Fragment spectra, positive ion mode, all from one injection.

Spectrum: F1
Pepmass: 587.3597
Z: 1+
87.0446 ... 352 (C4H7O2+)
89.0605 ... 34
121.0651 ... 248 (C8H9O+)
161.0966 ... 26
163.0756 ... 60 (C10H11O2+)
177.1275 ... 999 (C12H17O+)
207.1017 ... 467 (C12H15O3+)
219.1388 ... 30 (C14H19O2+)
263.1643 ... 349 (C16H23O3+)
Interpretation: C34H50O8, [M+H]+, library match (level 2). SMILES Cc1cc(CCC(=O)OCCOCCOCCOC(=O)CCc2cc(C)c(O)c(C(C)(C)C)c2)cc(C(C)(C)C)c1O. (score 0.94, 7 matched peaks). RT = 6.2 min

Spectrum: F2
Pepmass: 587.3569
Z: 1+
87.0447 ... 359 (C4H7O2+)
89.0601 ... 20
121.0651 ... 215 (C8H9O+)
161.0962 ... 21
163.0755 ... 69 (C10H11O2+)
177.1276 ... 999 (C12H17O+)
207.1017 ... 465 (C12H15O3+)
219.1382 ... 36 (C14H19O2+)
263.1643 ... 339 (C16H23O3+)
Interpretation: Level 2: C34H50O8 | [M+H]+ | Cc1cc(CCC(=O)OCCOCCOCCOC(=O)CCc2cc(C)c(O)c(C(C)(C)C)c2)cc(C(C)(C)C)c1O No standard was run, so an isomer is possible. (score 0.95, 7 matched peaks). RT = 6.2 min

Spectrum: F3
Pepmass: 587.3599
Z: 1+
87.0447 ... 346 (C4H7O2+)
121.0651 ... 239 (C8H9O+)
161.0957 ... 38
163.0753 ... 60 (C10H11O2+)
177.1275 ... 999 (C12H17O+)
207.1017 ... 437 (C12H15O3+)
219.1384 ... 29 (C14H19O2+)
263.1642 ... 323 (C16H23O3+)
Interpretation: Level 2: C34H50O8 | [M+H]+ | Cc1cc(CCC(=O)OCCOCCOCCOC(=O)CCc2cc(C)c(O)c(C(C)(C)C)c2)cc(C(C)(C)C)c1O. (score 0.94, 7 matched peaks). RT = 6.2 min

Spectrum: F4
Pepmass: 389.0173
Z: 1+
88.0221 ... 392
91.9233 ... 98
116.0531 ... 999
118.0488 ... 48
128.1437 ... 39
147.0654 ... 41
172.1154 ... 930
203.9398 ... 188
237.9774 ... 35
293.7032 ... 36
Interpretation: No confident match or formula. RT = 6.3 min

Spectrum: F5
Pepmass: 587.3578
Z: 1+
87.0446 ... 368 (C4H7O2+)
121.0650 ... 251 (C8H9O+)
161.0960 ... 26
163.0753 ... 72 (C10H11O2+)
177.1274 ... 999 (C12H17O+)
207.1016 ... 458 (C12H15O3+)
219.1381 ... 45 (C14H19O2+)
263.1641 ... 355 (C16H23O3+)
Interpretation: [M+H]+ of C34H50O8; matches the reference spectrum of Cc1cc(CCC(=O)OCCOCCOCCOC(=O)CCc2cc(C)c(O)c(C(C)(C)C)c2)cc(C(C)(C)C)c1O. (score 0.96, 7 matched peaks). RT = 6.3 min

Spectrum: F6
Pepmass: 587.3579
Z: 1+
87.0446 ... 354 (C4H7O2+)
121.0650 ... 245 (C8H9O+)
161.0961 ... 28
163.0754 ... 64 (C10H11O2+)
177.1274 ... 999 (C12H17O+)
207.1016 ... 457 (C12H15O3+)
219.1380 ... 36 (C14H19O2+)
263.1642 ... 340 (C16H23O3+)
Interpretation: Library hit: O=C(CCc1cc(C)c(O)c(C(C)(C)C)c1)OCCOCCOCCOC(=O)CCc1cc(C)c(O)c(C(C)(C)C)c1; C34H50O8; [M+H]+. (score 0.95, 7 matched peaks). RT = 6.4 min

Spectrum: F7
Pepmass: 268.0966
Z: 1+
184.1121 ... 40 (C13H14N+ loss of C3O3)
212.1071 ... 106 (C14H14NO+ loss of C2O2)
240.1015 ... 12
268.0967 ... 999 (C16H14NO3+ precursor)
Interpretation: The ion is C16H14NO3+. Class: Coumarins and derivatives. Estimated probability 1.00. RT = 6.5 min.
Candidates, with the chance of each: Coumarin 343, O=C(O)c1cc2cc3c4c(c2oc1=O)CCCN4CCC3 as [M+H-H2O]+ 30%; Cc1cc(=O)oc2c1c(=O)n1c3c(cccc23)CCC1 as [M+H]+ 4%; something else 66%

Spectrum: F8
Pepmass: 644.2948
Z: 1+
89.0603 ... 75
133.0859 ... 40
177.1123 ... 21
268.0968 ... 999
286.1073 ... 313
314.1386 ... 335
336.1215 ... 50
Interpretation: No annotation. RT = 6.6 min

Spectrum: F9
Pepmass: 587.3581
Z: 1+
87.0445 ... 360 (C4H7O2+)
121.0648 ... 256 (C8H9O+)
161.0958 ... 27
163.0752 ... 70 (C10H11O2+)
177.1272 ... 999 (C12H17O+)
207.1013 ... 445 (C12H15O3+)
219.1376 ... 39 (C14H19O2+)
263.1638 ... 327 (C16H23O3+)
Interpretation: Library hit: Cc1cc(CCC(=O)OCCOCCOCCOC(=O)CCc2cc(C)c(O)c(C(C)(C)C)c2)cc(C(C)(C)C)c1O; C34H50O8; [M+H]+. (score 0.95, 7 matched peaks). RT = 6.7 min

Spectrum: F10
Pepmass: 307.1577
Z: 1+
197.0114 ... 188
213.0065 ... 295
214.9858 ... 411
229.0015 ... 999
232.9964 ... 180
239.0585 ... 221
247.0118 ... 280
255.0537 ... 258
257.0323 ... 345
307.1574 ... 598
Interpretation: Not annotated. RT = 6.9 min

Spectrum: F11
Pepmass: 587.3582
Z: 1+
87.0447 ... 354 (C4H7O2+)
121.0650 ... 248 (C8H9O+)
161.0961 ... 26
163.0754 ... 61 (C10H11O2+)
177.1275 ... 999 (C12H17O+)
207.1017 ... 480 (C12H15O3+)
219.1383 ... 43 (C14H19O2+)
263.1642 ... 351 (C16H23O3+)
Interpretation: C34H50O8, [M+H]+, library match (level 2). SMILES Cc1cc(CCC(=O)OCCOCCOCCOC(=O)CCc2cc(C)c(O)c(C(C)(C)C)c2)cc(C(C)(C)C)c1O Regioisomers cannot be ruled out by MS2. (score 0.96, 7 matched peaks). RT = 6.9 min

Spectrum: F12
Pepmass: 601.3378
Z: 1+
87.0446 ... 524 (C4H7O2+)
121.0650 ... 375 (C8H9O+)
163.0756 ... 155 (C10H11O2+)
177.1274 ... 999 (C12H17O+)
191.1067 ... 991 (C12H15O2+)
191.1430 ... 98 (C13H19O+)
207.1016 ... 698 (C12H15O3+)
233.1173 ... 191 (C14H17O3+)
263.1645 ... 276 (C16H23O3+)
277.1435 ... 696 (C16H21O4+)
Interpretation: The ion is C34H49O9+. Another ion of the same compound would help confirm this. Estimated probability 0.91. RT = 6.9 min

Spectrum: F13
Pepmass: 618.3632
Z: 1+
87.0446 ... 501 (C4H7O2+)
121.0650 ... 357 (C8H9O+)
144.0656 ... 130
163.0754 ... 233 (C10H11O2+)
177.1274 ... 999 (C12H17O+)
191.1067 ... 873 (C12H15O2+)
191.1428 ... 137 (C13H19O+)
207.1016 ... 823 (C12H15O3+)
263.1642 ... 489 (C16H23O3+)
277.1436 ... 990 (C16H21O4+)
Interpretation: Ion C34H52NO9+, likely [M+NH4]+ of C34H48O9; structure open. Estimated probability 0.93. RT = 7.0 min

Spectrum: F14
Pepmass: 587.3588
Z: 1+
87.0446 ... 340 (C4H7O2+)
121.0650 ... 243 (C8H9O+)
161.0961 ... 25
163.0754 ... 68 (C10H11O2+)
177.1274 ... 999 (C12H17O+)
207.1016 ... 453 (C12H15O3+)
219.1379 ... 39 (C14H19O2+)
263.1641 ... 329 (C16H23O3+)
Interpretation: [M+H]+ of C34H50O8; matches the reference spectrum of c1(C)cc(CCC(=O)OCCOCCOCCOC(=O)CCc2cc(C)c(O)c(C(C)(C)C)c2)cc(C(C)(C)C)c1O. Isomers are not excluded. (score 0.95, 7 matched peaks). RT = 7.0 min

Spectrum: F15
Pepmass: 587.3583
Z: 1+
87.0446 ... 317 (C4H7O2+)
121.0650 ... 225 (C8H9O+)
163.0754 ... 63 (C10H11O2+)
177.1274 ... 999 (C12H17O+)
207.1016 ... 430 (C12H15O3+)
219.1389 ... 35 (C14H19O2+)
256.2632 ... 24
263.1642 ... 359 (C16H23O3+)
Interpretation: [M+H]+ of C34H50O8; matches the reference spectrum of Cc1cc(CCC(=O)OCCOCCOCCOC(=O)CCc2cc(C)c(O)c(C(C)(C)C)c2)cc(C(C)(C)C)c1O. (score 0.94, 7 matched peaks). RT = 7.1 min

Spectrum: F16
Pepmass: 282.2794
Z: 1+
81.0705 ... 301 (C6H9+)
83.0861 ... 549 (C6H11+ loss of C12H25NO)
95.0860 ... 354 (C7H11+ loss of C11H25NO)
97.1016 ... 525 (C7H13+ loss of C11H23NO)
111.1172 ... 266 (C8H15+ loss of C10H21NO)
121.1014 ... 250 (C9H13+ loss of C9H23NO)
135.1169 ... 298 (C10H15+ loss of C8H21NO)
247.2419 ... 410 (C18H31+ loss of H2O + NH3)
265.2525 ... 355 (C18H33O+ loss of NH3)
282.2790 ... 999 (C18H36NO+ precursor)
Interpretation: The ion is C18H36NO+. Estimated probability 1.00. RT = 7.1 min

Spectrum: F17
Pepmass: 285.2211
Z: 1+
81.0706 ... 70 (C6H9+)
95.0862 ... 100 (C7H11+ loss of C13H18O)
123.1172 ... 112 (C9H15+ loss of C11H14O)
133.1014 ... 78 (C10H13+ loss of C10H16O)
145.1013 ... 141 (C11H13+ loss of C9H16O)
147.0804 ... 79 (C10H11O+ loss of C10H18)
187.1482 ... 323 (C14H19+ loss of C6H10O)
197.1329 ... 81 (C15H17+ loss of C5H12O)
243.1742 ... 83 (C17H23O+ loss of C3H6)
285.2214 ... 999 (C20H29O+ precursor)
Interpretation: The ion is C20H29O+. Class: Prenol lipids. Estimated probability 1.00. RT = 7.2 min

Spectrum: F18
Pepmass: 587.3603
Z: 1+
87.0446 ... 343 (C4H7O2+)
121.0650 ... 284 (C8H9O+)
161.0967 ... 56
163.0757 ... 70 (C10H11O2+)
173.1319 ... 26
177.1275 ... 999 (C12H17O+)
185.0812 ... 26
207.1016 ... 432 (C12H15O3+)
263.1642 ... 355 (C16H23O3+)
441.3260 ... 27
Interpretation: C34H50O8, [M+H]+, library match (level 2). SMILES c1c(CCC(=O)OCCOCCOCCOC(=O)CCc2cc(C)c(O)c(C(C)(C)C)c2)cc(C)c(O)c1C(C)(C)C. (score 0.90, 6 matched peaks). RT = 7.2 min

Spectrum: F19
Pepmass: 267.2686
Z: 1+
81.0705 ... 498 (C6H9+ loss of C12H26O)
83.0862 ... 491 (C6H11+ loss of C12H24O)
85.1020 ... 98 (C6H13+ loss of C12H22O)
95.0860 ... 999 (C7H11+ loss of C11H24O)
97.1016 ... 392 (C7H13+ loss of C11H22O)
109.1016 ... 601 (C8H13+ loss of C10H22O)
111.1172 ... 137 (C8H15+ loss of C10H20O)
123.1171 ... 250 (C9H15+ loss of C9H20O)
249.2583 ... 125 (C18H33+ loss of H2O)
267.2701 ... 105 (C18H35O+ precursor)
Interpretation: The ion is C18H35O+. Estimated probability 1.00. RT = 7.2 min

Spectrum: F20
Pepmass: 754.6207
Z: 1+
86.0970 ... 55 (C5H12N+)
104.1075 ... 999 (C5H14NO+)
132.1021 ... 243 (C6H14NO2+)
178.1074 ... 46 (C7H16NO4+)
754.6192 ... 866 (C44H84NO8+ precursor)
Interpretation: Tentative composition C44H84NO8+. RT = 7.4 min

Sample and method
Acquired on: Q-Exactive
Sample metadata: run type: pooled QC
Data set: Non-targted MS/MS Natural Product Screening of Pseudomonas strains
Repository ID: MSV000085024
